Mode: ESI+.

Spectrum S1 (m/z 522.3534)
[104.107 449] C5H14NO+ / [184.073 999] C5H15NO4P+ / [258.110 29] / [339.289 37] / [504.344 108] C26H51NO6P+ loss of H2O / [522.354 272] precursor
Annotation: Level 3: LPC 18:1 | C26H52NO7P | [M+H]+. The chain is known only by its carbons and double bonds. Retention 8.0 min.

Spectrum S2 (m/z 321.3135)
[95.085 79] C7H11+ / [97.064 12] C6H9O+ / [97.101 101] C7H13+ / [107.085 12] C8H11+ / [109.101 75] C8H13+ / [111.080 19] C7H11O+ / [111.117 73] C8H15+ / [121.101 36] C9H13+ / [123.117 53] C9H15+ / [125.096 14] C8H13O+ / [125.132 23] C9H17+ / [135.117 53] C10H15+ / [137.132 28] C10H17+ / [139.112 9] C9H15O+ / [149.132 38] C11H17+ / [151.148 16] C11H19+ / [163.148 25] C12H19+ / [165.163 10] C12H21+ / [177.163 17] C13H21+ / [191.179 12] C14H23+ / [205.195 10] C15H25+ / [207.210 9] C15H27+ / [219.211 10] C16H27+ / [221.226 10] C16H29+ / [233.226 9] C17H29+ loss of C5H12O / [247.241 10] C18H31+ loss of C4H10O / [303.304 202] C22H39+ loss of H2O / [321.315 999] precursor
Annotation: Level 3: related to the [M+H-H2O]+ ion of Lactobacillic acid, CCCCCCC1CC1CCCCCCCCCC(=O)O, with +C3H6 (+42.0470 Da). 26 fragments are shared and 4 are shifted. Ion formula C22H41O+. Retention 13.6 min.

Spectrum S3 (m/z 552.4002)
[104.107 429] C5H14NO+ / [184.073 999] C5H15NO4P+ / [258.109 28] / [369.336 29] / [534.391 113] C28H57NO6P+ loss of H2O / [552.401 286] precursor
Annotation: Lipid: LPC 20:0 (C28H58NO7P, [M+H]+). Retention 10.9 min.

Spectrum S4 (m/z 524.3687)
[104.107 467] C5H14NO+ / [184.073 999] C5H15NO4P+ / [258.110 31] / [341.305 37] / [506.360 140] C26H53NO6P+ loss of H2O / [524.371 322] precursor
Annotation: lysophosphatidylcholine; LPC 18:0; C26H54NO7P; [M+H]+. The spectrum gives chain length, not branching or attachment site. Retention 8.9 min.

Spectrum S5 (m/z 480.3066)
[104.107 649] C5H14NO+ / [124.999 50] C2H6O4P+ / [155.010 39] / [166.063 34] / [181.026 182] C5H10O5P+ / [184.073 233] C5H15NO4P+ / [216.062 22] / [240.099 314] C8H19NO5P+ / [265.252 34] / [308.295 62] C20H38NO+ / [339.289 999] C21H39O3+
Annotation: The ion is C23H47NO7P+. Class: Glycerophospholipids. Confidence 1.00. Retention 8.0 min.

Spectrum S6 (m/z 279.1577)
[95.085 85] C7H11+ / [109.101 54] C8H13+ / [123.116 42] C9H15+ / [137.132 55] C10H17+ / [149.023 999] C8H5O3+ / [151.147 21] / [173.134 20] / [195.138 27] / [261.220 29]
Annotation: Formula C16H22O4, ion [M+H]+. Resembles Dibutyl phthalate (CCCCOC(=O)c1ccccc1C(=O)OCCCC) but not peak for peak; possibly an isomer. Belongs to Benzenoids > Benzene and substituted derivatives. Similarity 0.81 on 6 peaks. Retention 9.1 min.

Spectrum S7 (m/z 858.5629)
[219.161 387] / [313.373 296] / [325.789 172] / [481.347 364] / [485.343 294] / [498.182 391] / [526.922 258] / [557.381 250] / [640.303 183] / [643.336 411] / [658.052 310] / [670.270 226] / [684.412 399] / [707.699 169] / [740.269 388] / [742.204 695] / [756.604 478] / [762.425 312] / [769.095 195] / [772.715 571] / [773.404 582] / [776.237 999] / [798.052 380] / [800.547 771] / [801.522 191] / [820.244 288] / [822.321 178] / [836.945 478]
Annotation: Not annotated. Retention 11.9 min.

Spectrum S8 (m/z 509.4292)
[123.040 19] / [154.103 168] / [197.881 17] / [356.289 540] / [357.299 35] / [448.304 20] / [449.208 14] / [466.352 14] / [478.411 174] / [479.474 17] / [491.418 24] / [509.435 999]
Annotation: Not annotated. Retention 8.6 min.

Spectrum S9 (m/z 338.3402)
[95.085 102] / [97.101 141] C7H13+ / [100.075 60] / [109.101 92] C8H13+ / [111.080 48] / [111.116 111] C8H15+ / [114.091 114] C6H12NO+ / [121.101 76] C9H13+ / [123.117 65] C9H15+ / [125.132 42] C9H17+ / [128.107 87] C7H14NO+ / [135.117 118] C10H15+ / [139.111 46] C9H15O+ / [142.122 68] C8H16NO+ / [149.132 113] C11H17+ / [153.127 44] C10H17O+ / [156.138 61] C9H18NO+ / [163.148 83] C12H19+ / [170.154 56] C10H20NO+ / [177.164 50] C13H21+ / [184.169 52] C11H22NO+ / [198.185 48] C12H24NO+ / [212.200 46] C13H26NO+ / [226.216 43] C14H28NO+ / [240.232 42] C15H30NO+ loss of C7H14 / [303.304 338] C22H39+ loss of H2O + NH3 / [321.315 362] C22H41O+ loss of NH3 / [338.341 999] precursor
Annotation: FA 22:1 amide, C22H43NO, [M+H]+ (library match). Compound class: fatty acid amide. Retention 13.8 min.

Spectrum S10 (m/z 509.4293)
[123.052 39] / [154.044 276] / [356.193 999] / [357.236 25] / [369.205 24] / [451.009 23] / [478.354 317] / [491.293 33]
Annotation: No annotation. Retention 12.5 min.

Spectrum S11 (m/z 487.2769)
[146.981 215] C2H5NaO4P+ / [176.992 5] / [341.304 161] C21H41O3+ / [443.252 28] / [487.278 999] precursor
Annotation: C23H45NaO7P+; most likely C23H45O7P as [M+Na]+. No structure assigned. Class: Glycerophospholipids. Confidence 0.90. Retention 9.0 min.
Possible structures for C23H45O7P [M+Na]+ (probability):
- CCCCCCCCCCCCCCCCCC(=O)OCC(O)COP1(=O)OCCO1 (in silico): 0.19
- none of these: 0.81

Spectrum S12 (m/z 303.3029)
[93.069 20] C7H9+ / [95.085 51] C7H11+ / [97.101 14] C7H13+ / [107.085 31] C8H11+ / [109.101 41] C8H13+ / [111.116 10] C8H15+ / [121.101 89] C9H13+ / [123.116 29] C9H15+ / [135.117 143] C10H15+ / [137.132 17] C10H17+ / [149.132 111] C11H17+ / [151.148 9] C11H19+ / [163.148 69] C12H19+ / [165.163 8] C12H21+ / [177.163 46] C13H21+ / [179.179 5] / [191.179 34] C14H23+ / [193.195 7] C14H25+ / [205.195 28] C15H25+ loss of C7H14 / [207.210 11] C15H27+ loss of C7H12 / [219.210 25] C16H27+ loss of C6H12 / [221.226 13] C16H29+ loss of C6H10 / [233.226 27] C17H29+ loss of C5H10 / [235.241 5] / [247.242 29] C18H31+ loss of C4H8 / [261.257 13] C19H33+ loss of C3H6 / [303.304 999] precursor
Annotation: The ion is C22H39+. May be an in-source fragment. Confidence 1.00. Retention 13.7 min.

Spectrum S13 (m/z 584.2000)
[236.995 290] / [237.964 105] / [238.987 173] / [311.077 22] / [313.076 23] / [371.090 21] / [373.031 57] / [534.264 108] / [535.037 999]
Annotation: Unassigned. Retention 14.1 min.

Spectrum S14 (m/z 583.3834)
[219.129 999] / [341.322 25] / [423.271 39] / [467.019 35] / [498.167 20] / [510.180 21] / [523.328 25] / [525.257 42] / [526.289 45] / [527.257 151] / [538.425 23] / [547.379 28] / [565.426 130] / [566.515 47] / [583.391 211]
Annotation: No confident match or formula. Retention 8.3 min.

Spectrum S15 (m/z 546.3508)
[104.107 227] C5H14NO+ / [146.981 629] C2H5NaO4P+ / [184.073 48] / [341.304 410] C21H41O3+ / [487.278 999] C23H45NaO7P+ loss of C3H9N / [546.353 182] precursor
Annotation: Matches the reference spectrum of LPC 18:0: C26H54NO7P, ion [M+Na]+. Belongs to lysophosphatidylcholine. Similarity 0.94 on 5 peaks. Retention 8.8 min.

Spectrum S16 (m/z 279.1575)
[149.023 999] C8H5O3+ / [220.969 29]
Annotation: C16H23O4+; most likely C16H22O4 as [M+H]+. No structure assigned. Class: Benzene and substituted derivatives. Confidence 0.93. Retention 14.3 min.
Possible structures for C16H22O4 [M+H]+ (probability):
- Dibutyl phthalate, CCCCOC(=O)c1ccccc1C(=O)OCCCC: 0.30
- Octyl hydrogen phthalate, CCCCCCCCOC(=O)c1ccccc1C(=O)O: 0.08
- Diisobutyl phthalate, CC(C)COC(=O)c1ccccc1C(=O)OCC(C)C: 0.07
- none of these: 0.55

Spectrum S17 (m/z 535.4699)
[93.069 50] C7H9+ / [95.085 291] C7H11+ / [97.064 13] / [97.101 166] C7H13+ / [99.080 12] / [107.085 51] C8H11+ / [109.101 315] C8H13+ / [111.080 22] C7H11O+ / [111.116 79] C8H15+ / [113.096 11] / [121.101 233] C9H13+ / [123.117 148] C9H15+ / [125.096 10] / [125.132 17] C9H17+ / [135.117 190] C10H15+ / [137.132 46] C10H17+ / [139.111 13] C9H15O+ / [149.132 64] C11H17+ / [151.148 19] C11H19+ / [153.127 12] / [165.163 9] / [191.179 117] C14H23+ / [209.190 216] C14H25O+ / [235.242 25] C17H31+ / [253.252 98] C17H33O+ / [535.471 999] precursor
Annotation: The ion is C34H63O4+. Class: Glycerolipids. Confidence 0.95. Retention 13.5 min.

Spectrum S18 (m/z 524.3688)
[104.107 425] C5H14NO+ / [184.073 999] C5H15NO4P+ / [258.110 26] / [341.304 31] / [506.359 118] C26H53NO6P+ loss of H2O / [524.369 269] precursor
Annotation: lysophosphatidylcholine; LPC 18:0; C26H54NO7P; [M+H]+. Retention 9.3 min.

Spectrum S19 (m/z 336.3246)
[95.085 154] C7H11+ / [97.101 111] C7H13+ / [109.101 154] C8H13+ / [111.117 79] C8H15+ / [114.091 86] C6H12NO+ / [121.101 85] C9H13+ / [123.117 111] C9H15+ / [128.107 78] C7H14NO+ / [133.101 54] C10H13+ / [135.117 101] C10H15+ / [137.132 76] C10H17+ / [142.122 76] C8H16NO+ / [147.117 49] C11H15+ / [149.132 77] C11H17+ / [151.147 58] C11H19+ / [156.138 74] C9H18NO+ / [161.132 54] C12H17+ / [163.148 57] C12H19+ / [170.154 66] C10H20NO+ / [175.148 49] C13H19+ / [184.169 64] C11H22NO+ / [198.185 59] C12H24NO+ / [212.200 54] C13H26NO+ / [226.216 53] C14H28NO+ / [240.232 65] C15H30NO+ loss of C7H12 / [301.288 505] C22H37+ loss of H2O + NH3 / [319.299 999] C22H39O+ loss of NH3 / [336.325 928] precursor
Annotation: The ion is C22H42NO+. Confidence 0.99. Retention 11.9 min.

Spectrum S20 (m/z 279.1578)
[99.922 25] / [149.023 999] C8H5O3+ / [220.970 35]
Annotation: C16H23O4+; most likely C16H22O4 as [M+H]+. No structure assigned. Class: Benzene and substituted derivatives. Confidence 0.92. Retention 14.4 min.
Possible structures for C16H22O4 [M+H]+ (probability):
- Diisobutyl phthalate, CC(C)COC(=O)c1ccccc1C(=O)OCC(C)C: 0.29
- Dibutyl phthalate, CCCCOC(=O)c1ccccc1C(=O)OCCCC: 0.08
- Octyl hydrogen phthalate, CCCCCCCCOC(=O)c1ccccc1C(=O)O: 0.07
- none of these: 0.56

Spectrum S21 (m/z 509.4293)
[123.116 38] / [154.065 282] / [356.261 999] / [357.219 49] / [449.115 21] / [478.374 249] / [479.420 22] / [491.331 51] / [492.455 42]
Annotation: No confident match or formula. Retention 12.7 min.

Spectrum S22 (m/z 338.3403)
[95.085 86] / [97.101 145] C7H13+ / [100.075 54] / [109.101 83] C8H13+ / [111.080 46] / [111.117 112] C8H15+ / [114.091 106] C6H12NO+ / [121.101 69] C9H13+ / [123.117 60] C9H15+ / [125.096 48] / [125.132 50] C9H17+ / [128.107 93] C7H14NO+ / [135.117 114] C10H15+ / [139.112 52] C9H15O+ / [142.123 71] C8H16NO+ / [149.132 102] C11H17+ / [156.138 60] C9H18NO+ / [163.148 76] C12H19+ / [170.154 56] C10H20NO+ / [177.164 48] C13H21+ / [184.169 48] C11H22NO+ / [198.185 50] C12H24NO+ / [212.201 49] C13H26NO+ / [226.217 46] C14H28NO+ / [268.263 42] C17H34NO+ loss of C5H10 / [303.304 331] C22H39+ loss of H2O + NH3 / [321.315 350] C22H41O+ loss of NH3 / [338.341 999] precursor
Annotation: [M+H]+ of FA 22:1 amide, C22H43NO; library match, given at the level the spectrum supports. Double-bond position and branching are not determined. Compound class: fatty acid amide. Retention 13.5 min.

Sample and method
Organism: Homo sapiens
Mass spectrometer: LTQ Velos ETD
Study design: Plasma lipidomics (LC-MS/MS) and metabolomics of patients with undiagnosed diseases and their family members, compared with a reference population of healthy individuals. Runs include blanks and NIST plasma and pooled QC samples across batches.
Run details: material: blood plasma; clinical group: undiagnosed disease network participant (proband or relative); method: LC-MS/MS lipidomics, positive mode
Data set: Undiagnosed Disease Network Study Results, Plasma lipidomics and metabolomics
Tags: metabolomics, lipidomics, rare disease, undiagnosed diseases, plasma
